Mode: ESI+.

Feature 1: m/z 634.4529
89.0598 = 100 C4H9O2+; 133.0859 = 59 C6H13O3+; 71.0859 = 38 C5H11+; 85.1012 = 22 C6H13+; 291.2308 = 21 C19H31O2+; 247.2053 = 20 C17H27O+; 121.0646 = 18 C8H9O+; 177.1122 = 17 C8H17O4+; 87.0442 = 16 C4H7O2+; 57.0703 = 16 C4H9+; 147.0808 = 9 C10H11O+; 165.0917 = 9 C10H13O2+; 131.0705 = 7 C6H11O3+; 447.3470 = 4
Interpretation: Neutral formula C33H60O10 ([M+NH4]+); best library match Nonoxynol-9, SMILES CCCCCCCCCc1ccc(OCCOCCOCCOCCOCCOCCOCCOCCOCCO)cc1. RT = 6.7 min

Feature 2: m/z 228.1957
95.0855 = 100 C7H11+; 83.0856 = 71 C6H11+; 109.1012 = 65 C8H13+; 175.1482 = 61 C13H19+; 81.0700 = 49 C6H9+; 69.0702 = 36 C5H9+; 97.1012 = 35 C7H13+; 193.1585 = 28 C13H21O+; 67.0545 = 26 C5H7+; 55.0547 = 26 C4H7+; 133.1011 = 24 C10H13+; 119.0855 = 20 C9H11+; 123.1168 = 19 C9H15+; 111.1168 = 17 C8H15+
Interpretation: Composition C13H26NO2+; not identified further. Likely class: Fatty Acyls. RT = 4.7 min

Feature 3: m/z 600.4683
89.0598 = 100 C4H9O2+; 133.0860 = 46 C6H13O3+; 57.0704 = 22 C4H9+; 71.0858 = 22 C5H11+; 85.1013 = 16 C6H13+; 177.1122 = 15 C8H17O4+; 73.0650 = 8 C4H9O+; 117.0911 = 6 C6H13O2+; 87.0442 = 6 C4H7O2+; 257.2477 = 4 C16H33O2+; 97.1012 = 4 C7H13+; 447.3472 = 4; 107.0704 = 3 C4H11O3+; 221.1384 = 2 C10H21O5+
Interpretation: Neutral formula C30H62O10 ([M+NH4]+); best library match Polidocanol, SMILES CCCCCCCCCCCCOCCOCCOCCOCCOCCOCCOCCOCCOCCO. Chain isomers are possible. RT = 6.9 min

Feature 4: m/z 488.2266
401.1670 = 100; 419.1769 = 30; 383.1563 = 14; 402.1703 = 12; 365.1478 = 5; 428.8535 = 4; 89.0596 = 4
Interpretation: No confident match or formula. RT = 6.2 min

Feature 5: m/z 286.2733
228.2323 = 100 C14H30NO+; 226.2166 = 60 C14H28NO+; 244.9361 = 34; 72.0810 = 19 C4H10N+; 286.2731 = 18 C17H36NO2+ (precursor); 133.0650 = 12; 84.9597 = 10; 262.9459 = 8; 98.0963 = 8 C6H12N+; 76.0758 = 7 C3H10NO+; 69.0701 = 6 C5H9+; 116.1072 = 6 C6H14NO+; 58.0656 = 5 C3H8N+; 81.0698 = 5 C6H9+
Interpretation: Composition C17H36NO2+; not identified further. RT = 5.0 min

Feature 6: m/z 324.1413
155.0314 = 100 C5H8NaO4+; 277.1404 = 64; 123.1167 = 59 C9H15+; 324.1413 = 28 C14H23NNaO6+ (precursor); 81.0700 = 18 C6H9+; 115.0389 = 12 C5H7O3+; 279.1195 = 5 C13H20NaO5+; 278.1437 = 5; 133.0492 = 4; 232.9279 = 3; 124.1201 = 3; 95.0855 = 3; 156.0344 = 2; 67.0543 = 2
Interpretation: C14H23NNaO6+; most likely C14H23NO6 as [M+Na]+. No structure assigned. Likely class: Fatty Acyls. RT = 5.5 min

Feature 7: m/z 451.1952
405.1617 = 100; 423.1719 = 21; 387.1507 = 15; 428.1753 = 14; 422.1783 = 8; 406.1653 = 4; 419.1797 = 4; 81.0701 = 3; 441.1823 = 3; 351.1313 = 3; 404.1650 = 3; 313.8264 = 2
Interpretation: No annotation. RT = 5.7 min

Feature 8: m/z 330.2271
274.1643 = 100 C13H24NO5+; 74.0602 = 87 C3H8NO+; 100.0755 = 13 C5H10NO+; 124.1122 = 12 C8H14N+; 156.1384 = 12 C9H18NO+; 123.1168 = 11 C9H15+; 330.2279 = 7 C17H32NO5+ (precursor); 90.9767 = 6; 275.1671 = 6; 72.0811 = 6 C4H10N+; 58.0655 = 5 C3H8N+; 242.1380 = 3; 220.9342 = 3
Interpretation: C17H32NO5+; most likely C17H31NO5 as [M+H]+. No structure assigned. RT = 5.9 min.
Ranked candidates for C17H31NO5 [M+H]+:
- 16% CC(=O)CC(=O)OC1CC(C)(C)N(OCC(C)(C)O)C(C)(C)C1
- 15% CC(C)(C)OC(=O)CCC(=O)OC1CC(C)(C)N(O)C(C)(C)C1 (in silico)
- 69% other

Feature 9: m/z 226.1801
226.1802 = 100 C13H24NO2+ (precursor); 180.1747 = 84 C12H22N+; 184.9693 = 44; 163.1482 = 39 C12H19+; 162.0074 = 35; 81.0700 = 35 C6H9+; 83.0856 = 34 C6H11+; 95.0855 = 31 C7H11+; 90.9766 = 30; 84.9598 = 25; 107.0855 = 24 C8H11+; 97.1012 = 22 C7H13+; 193.9460 = 22; 121.1012 = 22 C9H13+
Interpretation: Composition C13H24NO2+; not identified further. RT = 4.4 min

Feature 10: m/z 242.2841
242.2843 = 100 C16H36N+ (precursor); 71.0858 = 19 C5H11+; 57.0704 = 15 C4H9+; 130.1591 = 9 C8H20N+; 84.9599 = 2; 72.0891 = 1
Interpretation: Composition C16H36N+; not identified further. Likely class: Organonitrogen compounds. RT = 5.6 min

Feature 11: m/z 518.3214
104.1070 = 100 C5H14NO+; 459.2483 = 36 C21H41NaO7P+; 86.0965 = 16 C5H12N+; 146.9818 = 14 C2H5NaO4P+; 518.3214 = 9 C24H50NNaO7P+ (precursor); 313.2727 = 8 C19H37O3+; 460.2512 = 5; 105.1104 = 2; 60.0812 = 2 C3H10N+
Interpretation: LPC 16:0, C24H50NO7P, [M+Na]+ (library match). The spectrum gives chain length, not branching or attachment site. Belongs to lysophosphatidylcholine. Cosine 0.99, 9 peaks. RT = 6.3 min

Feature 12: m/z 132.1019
86.0965 = 100 C5H12N+; 88.0232 = 17; 88.0043 = 14; 97.0096 = 8; 89.0020 = 8; 69.0702 = 5 C5H9+; 98.0073 = 5; 79.0180 = 5; 97.0284 = 4; 56.9653 = 4; 87.0998 = 4; 115.9642 = 3; 60.0448 = 3; 132.1019 = 3 C6H14NO2+ (precursor)
Interpretation: C6H14NO2+; most likely C6H13NO2 as [M+H]+. No structure assigned. Likely class: Carboxylic acids and derivatives. RT = 7.1 min.
Ranked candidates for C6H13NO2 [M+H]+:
- 50% Leucine, CC(C)CC(N)C(=O)O
- 8% Isoleucine, CCC(C)C(N)C(=O)O
- 3% Norleucine, CCCCC(N)C(=O)O
- 39% other

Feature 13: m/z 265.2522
265.2523 = 100 C18H33O+ (precursor); 69.0702 = 64 C5H9+; 95.0855 = 62 C7H11+; 97.1012 = 54 C7H13+; 83.0856 = 53 C6H11+; 81.0700 = 52 C6H9+; 247.2417 = 47 C18H31+; 135.1168 = 45 C10H15+; 121.1011 = 43 C9H13+; 109.1012 = 36 C8H13+; 67.0546 = 28 C5H7+; 149.1326 = 28 C11H17+; 111.1169 = 23 C8H15+; 55.0547 = 23 C4H7+
Interpretation: Composition C18H33O+; not identified further. Likely class: Fatty Acyls. RT = 6.9 min

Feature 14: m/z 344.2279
89.0597 = 100 C4H9O2+; 133.0859 = 64 C6H13O3+; 327.2009 = 29 C14H31O8+; 232.9281 = 17; 177.1121 = 15 C8H17O4+; 250.9382 = 10; 163.0754 = 5 C10H11O2+; 84.9596 = 5; 62.0604 = 3; 105.0332 = 2; 274.9050 = 2; 328.2043 = 2; 283.1751 = 2; 87.0441 = 2
Interpretation: [M+NH4]+ of C14H30O8: heptaethylene glycol, OCCOCCOCCOCCOCCOCCOCCO. Likely class: Organooxygen compounds. RT = 6.1 min.
Ranked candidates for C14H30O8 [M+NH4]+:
- 94% heptaethylene glycol, OCCOCCOCCOCCOCCOCCOCCO
- 6% other

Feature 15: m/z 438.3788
89.0597 = 100; 133.0859 = 58; 57.0703 = 49 C4H9+; 71.0859 = 41 C5H11+; 239.1487 = 40 C10H23O6+; 85.1012 = 27 C6H13+; 227.2005 = 22 C14H27O2+; 421.3539 = 20 C23H49O6+; 177.1124 = 12; 342.8811 = 9; 368.8745 = 5; 302.8879 = 4; 151.0965 = 4; 69.0703 = 3
Interpretation: C23H52NO6+; most likely C23H48O6 as [M+NH4]+. No structure assigned. RT = 7.0 min.
Ranked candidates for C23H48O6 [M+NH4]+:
- 30% 2-[2-[2-[2-(2-tridecoxyethoxy)ethoxy]ethoxy]ethoxy]ethanol, CCCCCCCCCCCCCOCCOCCOCCOCCOCCO
- 70% other

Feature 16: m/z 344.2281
89.0597 = 100 C4H9O2+; 133.0860 = 64 C6H13O3+; 327.2012 = 26 C14H31O8+; 232.9280 = 18; 177.1120 = 15 C8H17O4+; 111.0441 = 11 C6H7O2+; 129.0551 = 11 C6H9O3+; 250.9388 = 9; 101.0596 = 9 C5H9O2+; 84.9598 = 6; 147.0650 = 6 C6H11O4+; 87.0440 = 5 C4H7O2+; 163.1481 = 5 C12H19+; 163.0751 = 5 C10H11O2+
Interpretation: [M+NH4]+ of C14H30O8: heptaethylene glycol, OCCOCCOCCOCCOCCOCCOCCO. Likely class: Organooxygen compounds. RT = 5.5 min.
Ranked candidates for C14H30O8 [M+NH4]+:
- 91% heptaethylene glycol, OCCOCCOCCOCCOCCOCCOCCO
- 9% other

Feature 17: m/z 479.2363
263.1252 = 100; 310.1255 = 82 C13H21NNaO6+; 141.0159 = 74 C4H6NaO4+; 432.2358 = 47; 479.2366 = 47 C22H36N2NaO8+ (precursor); 123.1168 = 43 C9H15+; 385.2351 = 26 C19H33N2O6+; 81.0700 = 16 C6H9+; 264.1282 = 6; 265.1044 = 6; 311.1288 = 5; 433.2393 = 4; 387.2146 = 3; 95.0855 = 3
Interpretation: C22H36N2NaO8+; most likely C22H36N2O8 as [M+Na]+. No structure assigned. Likely class: Prenol lipids. RT = 7.0 min

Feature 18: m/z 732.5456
59.0496 = 100 C3H7O+; 117.0908 = 35 C6H13O2+; 184.0732 = 19 C9H12O4+•; 89.0598 = 18 C4H9O2+; 175.1331 = 16 C9H19O3+; 115.0754 = 6 C6H11O2+; 133.0864 = 6 C6H13O3+; 233.1758 = 4 C12H25O4+; 95.0328 = 4; 135.0335 = 4; 131.0872 = 3
Interpretation: [M+NH4]+ of C36H74O13: PPG (12), CC(O)COC(C)COC(C)COC(C)COC(C)COC(C)COC(C)COC(C)COC(C)COC(C)COC(C)COC(C)CO. Likely class: Organooxygen compounds. RT = 5.8 min.
Ranked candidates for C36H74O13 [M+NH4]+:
- 92% PPG (12), CC(O)COC(C)COC(C)COC(C)COC(C)COC(C)COC(C)COC(C)COC(C)COC(C)COC(C)COC(C)CO
- 8% other

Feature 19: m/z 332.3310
332.3311 = 100 C23H42N+ (precursor); 91.0543 = 48 C7H7+; 240.2688 = 24 C16H34N+; 58.0656 = 19 C3H8N+; 149.0600 = 12; 135.0030 = 6; 123.1168 = 3 C9H15+; 143.0942 = 3; 119.0857 = 3 C9H11+; 202.1070 = 3; 241.2730 = 3; 92.0574 = 3; 216.1228 = 2; 227.2006 = 2
Interpretation: [M]+ of C23H42N: Benzyl-dimethyl-tetradecylammonium, CCCCCCCCCCCCCC[N+](C)(C)Cc1ccccc1, or an isomer much like it. Likely class: Benzene and substituted derivatives. RT = 7.2 min.
Ranked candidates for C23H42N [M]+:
- 93% Benzyl-dimethyl-tetradecylammonium, CCCCCCCCCCCCCC[N+](C)(C)Cc1ccccc1
- 7% other

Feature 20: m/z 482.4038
89.0598 = 100; 133.0862 = 62; 227.2008 = 55 C14H27O2+; 57.0703 = 46 C4H9+; 195.1382 = 43 C12H19O2+; 71.0859 = 34 C5H11+; 85.1013 = 32 C6H13+; 283.1751 = 18 C12H27O7+; 177.1123 = 15; 465.3803 = 9 C25H53O7+; 109.1013 = 8 C8H13+; 149.1322 = 7 C11H17+; 139.0755 = 6 C8H11O2+; 447.3465 = 6
Interpretation: C25H56NO7+; most likely C25H52O7 as [M+NH4]+. No structure assigned. Likely class: Organooxygen compounds. RT = 7.0 min.
Ranked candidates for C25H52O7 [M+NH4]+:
- 48% CCCCCCCCCCCCCOCCOCCOCCOCCOCCOCCO
- 52% other

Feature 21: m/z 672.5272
59.0496 = 100 C3H7O+; 173.1536 = 16 C10H21O2+; 115.1121 = 13 C7H15O+; 57.0704 = 12 C4H9+; 117.0913 = 8 C6H13O2+; 133.0643 = 5 C9H9O+; 89.0597 = 5 C4H9O2+; 133.0858 = 3; 91.0572 = 3; 142.9824 = 3; 223.2182 = 2; 355.7881 = 2; 86.0964 = 2
Interpretation: C34H74NO11+; most likely C34H70O11 as [M+NH4]+. No structure assigned. Likely class: Organooxygen compounds. RT = 7.1 min.
Ranked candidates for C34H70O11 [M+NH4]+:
- 20% CCCCOC(C)COC(C)COC(C)COC(C)COC(C)COC(C)COC(C)COC(C)COC(C)COC(C)CO
- 18% CCCCOCC(C)OCC(C)OCC(C)OCC(C)OCC(C)OCC(C)OCC(C)OCC(C)OCC(C)OCC(C)O (in silico)
- 62% other

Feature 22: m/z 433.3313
89.0597 = 100; 133.0859 = 58; 397.3106 = 56 C27H41O2+; 415.3206 = 51 C27H43O3+; 95.0853 = 23 C7H11+; 57.0703 = 21 C4H9+; 119.0854 = 21 C9H11+; 273.2566 = 20 C20H33+; 71.0858 = 11 C5H11+; 177.1116 = 11; 107.0858 = 10 C8H11+; 315.2679 = 10 C22H35O+; 133.1010 = 10 C10H13+; 81.0702 = 10 C6H9+
Interpretation: Composition C27H45O4+; not identified further. RT = 7.4 min

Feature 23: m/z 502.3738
89.0597 = 100; 133.0860 = 61; 121.0648 = 45 C8H9O+; 71.0858 = 31 C5H11+; 165.0912 = 31 C10H13O2+; 359.2068 = 30 C18H31O7+; 85.1013 = 21 C6H13+; 291.2329 = 21; 177.1126 = 19; 247.2065 = 16 C17H27O+; 209.1180 = 15 C12H17O3+; 57.0703 = 12 C4H9+; 136.0526 = 9; 485.3464 = 9 C27H49O7+
Interpretation: Composition C27H52NO7+; not identified further. Likely class: Benzene and substituted derivatives. RT = 6.8 min

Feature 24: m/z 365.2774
365.2772 = 100 C19H38N2NaO3+ (precursor); 126.0525 = 56 C4H9NNaO2+; 307.2712 = 56 C17H36N2NaO+; 262.2138 = 42 C15H29NNaO+; 240.2321 = 30 C15H30NO+; 173.0953 = 7 C12H13O+; 347.2132 = 6; 147.0803 = 6 C10H11O+; 206.9285 = 4; 308.2734 = 4; 263.2162 = 3; 123.1166 = 3 C9H15+; 121.0646 = 2; 171.1382 = 2
Interpretation: [M+Na]+ of C19H38N2O3: Lauramidopropyl betaine, CCCCCCCCCCCC(=O)NCCC[N+](C)(C)CC(=O)[O-], or an isomer much like it. Likely class: Carboxylic acids and derivatives. RT = 5.0 min.
Ranked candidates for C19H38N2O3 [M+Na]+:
- 91% Lauramidopropyl betaine, CCCCCCCCCCCC(=O)NCCC[N+](C)(C)CC(=O)[O-]
- 9% other

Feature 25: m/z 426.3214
355.2633 = 100 C24H35O2+; 373.2739 = 30 C24H37O3+; 356.2666 = 11; 337.2524 = 7 C24H33O+; 213.1636 = 6 C16H21+; 245.1534 = 5; 319.2420 = 5; 232.9282 = 5; 159.1169 = 4 C12H15+; 381.2422 = 4; 199.1480 = 4 C15H19+; 374.2770 = 4; 145.1013 = 3 C11H13+; 209.1326 = 3 C16H17+
Interpretation: Putatively cholic acid (C24H40O5, [M+NH4]+): C12CCC(C(C)CCC(=O)O)C1(C)C(O)CC1C2C(O)CC2CC(O)CCC21C. RT = 4.9 min

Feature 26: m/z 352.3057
89.0597 = 100; 133.0859 = 37; 335.2791 = 32 C18H39O5+; 195.1227 = 31 C8H19O5+; 85.1012 = 25 C6H13+; 71.0858 = 23 C5H11+; 57.0704 = 19 C4H9+; 177.1122 = 9; 311.1885 = 9; 107.0701 = 6 C4H11O3+; 151.0966 = 4 C6H15O4+; 329.1997 = 4; 336.2816 = 4; 229.2162 = 3
Interpretation: C18H42NO5+; most likely C18H38O5 as [M+NH4]+. No structure assigned. Likely class: Organooxygen compounds. RT = 6.2 min.
Ranked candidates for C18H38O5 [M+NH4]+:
- 37% 2-[2-[2-(2-decoxyethoxy)ethoxy]ethoxy]ethanol, CCCCCCCCCCOCCOCCOCCOCCO
- 5% 2-[2-[2-[2-(8-methylnonoxy)ethoxy]ethoxy]ethoxy]ethanol, CC(C)CCCCCCCOCCOCCOCCOCCO
- 58% other

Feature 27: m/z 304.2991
304.2993 = 100 C21H38N+ (precursor); 91.0543 = 52 C7H7+; 212.2374 = 28 C14H30N+; 58.0656 = 16 C3H8N+; 213.2408 = 2; 92.0575 = 2; 90.9767 = 1
Interpretation: [M]+ of C21H38N: Benzododecinium, CCCCCCCCCCCC[N+](C)(C)Cc1ccccc1, or an isomer much like it. Likely class: Benzene and substituted derivatives. RT = 6.4 min.
Ranked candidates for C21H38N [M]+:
- 97% Benzododecinium, CCCCCCCCCCCC[N+](C)(C)Cc1ccccc1
- 3% other

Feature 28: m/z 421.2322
421.2332 = 100 C18H39NaO7P+ (precursor); 146.9818 = 47 C2H5NaO4P+; 321.1436 = 34 C12H27NaO6P+; 221.0551 = 14 C6H15NaO5P+; 203.0445 = 9 C6H13NaO4P+; 141.0886 = 3 C6H14NaO2+; 322.1470 = 2; 227.2005 = 1
Interpretation: C18H39NaO7P+; most likely C18H39O7P as [M+Na]+. No structure assigned. Likely class: Organic phosphoric acids and derivatives. RT = 6.4 min

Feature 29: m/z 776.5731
89.0598 = 100 C4H9O2+; 133.0858 = 33 C6H13O3+; 57.0704 = 25 C4H9+; 177.1120 = 18 C8H17O4+; 71.0858 = 17 C5H11+; 87.0441 = 13 C4H7O2+; 447.3453 = 6; 85.1012 = 6 C6H13+; 117.0910 = 5 C6H13O2+; 73.0650 = 5 C4H9O+; 404.3124 = 4; 619.0482 = 4; 111.1162 = 3; 77.0818 = 3
Interpretation: C38H82NO14+; most likely C38H78O14 as [M+NH4]+. No structure assigned. Likely class: Organooxygen compounds. RT = 6.9 min.
Ranked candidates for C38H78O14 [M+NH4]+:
- 47% CCCCCCCCCCCCOCCOCCOCCOCCOCCOCCOCCOCCOCCOCCOCCOCCOCCO
- 53% other

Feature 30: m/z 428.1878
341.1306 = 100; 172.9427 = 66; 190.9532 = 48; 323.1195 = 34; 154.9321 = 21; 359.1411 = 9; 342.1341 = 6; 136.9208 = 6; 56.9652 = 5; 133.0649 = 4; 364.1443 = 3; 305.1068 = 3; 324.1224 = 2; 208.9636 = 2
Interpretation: Unknown. RT = 5.4 min

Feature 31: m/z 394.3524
89.0597 = 100; 57.0704 = 57 C4H9+; 195.1226 = 52 C8H19O5+; 71.0858 = 51 C5H11+; 133.0859 = 46; 85.1013 = 35 C6H13+; 377.3268 = 32 C21H45O5+; 227.2004 = 17; 177.1123 = 15; 87.0442 = 10 C4H7O2+; 107.0706 = 9 C4H11O3+; 151.0968 = 6 C6H15O4+; 69.0704 = 4; 99.1171 = 4
Interpretation: C21H48NO5+; most likely C21H44O5 as [M+NH4]+. No structure assigned. Likely class: Organooxygen compounds. RT = 7.0 min.
Ranked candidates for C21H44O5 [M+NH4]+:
- 30% 2-[2-[2-(2-tridecoxyethoxy)ethoxy]ethoxy]ethanol, CCCCCCCCCCCCCOCCOCCOCCOCCO
- 5% 2-[2-[2-[2-(11-methyldodecoxy)ethoxy]ethoxy]ethoxy]ethanol, CC(C)CCCCCCCCCCOCCOCCOCCOCCO
- 65% other

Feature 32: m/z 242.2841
242.2843 = 100 C16H36N+ (precursor); 57.0704 = 37 C4H9+; 71.0858 = 31 C5H11+; 85.1013 = 22 C6H13+; 200.2009 = 2; 99.1168 = 1
Interpretation: Composition C16H36N+; not identified further. Likely class: Organonitrogen compounds. RT = 7.0 min

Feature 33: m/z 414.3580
86.0965 = 100 C5H12N+; 89.0599 = 77; 132.1020 = 75 C6H14NO2+; 133.0861 = 46; 119.0852 = 31 C9H11+; 368.8731 = 21; 81.0699 = 9 C6H9+; 177.1132 = 9; 123.1166 = 8 C9H15+; 57.0704 = 7 C4H9+; 69.0702 = 6 C5H9+; 87.0444 = 6 C4H7O2+; 90.9766 = 6; 396.3494 = 6 C24H46NO3+
Interpretation: Composition C24H48NO4+; not identified further. Likely class: Carboxylic acids and derivatives. RT = 7.0 min

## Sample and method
Mass spectrometer: Q Exactive
Study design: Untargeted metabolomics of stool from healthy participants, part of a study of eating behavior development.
Method: C18 RP-UHPLC, Q Exactive, positive mode
Run type: blank
Project: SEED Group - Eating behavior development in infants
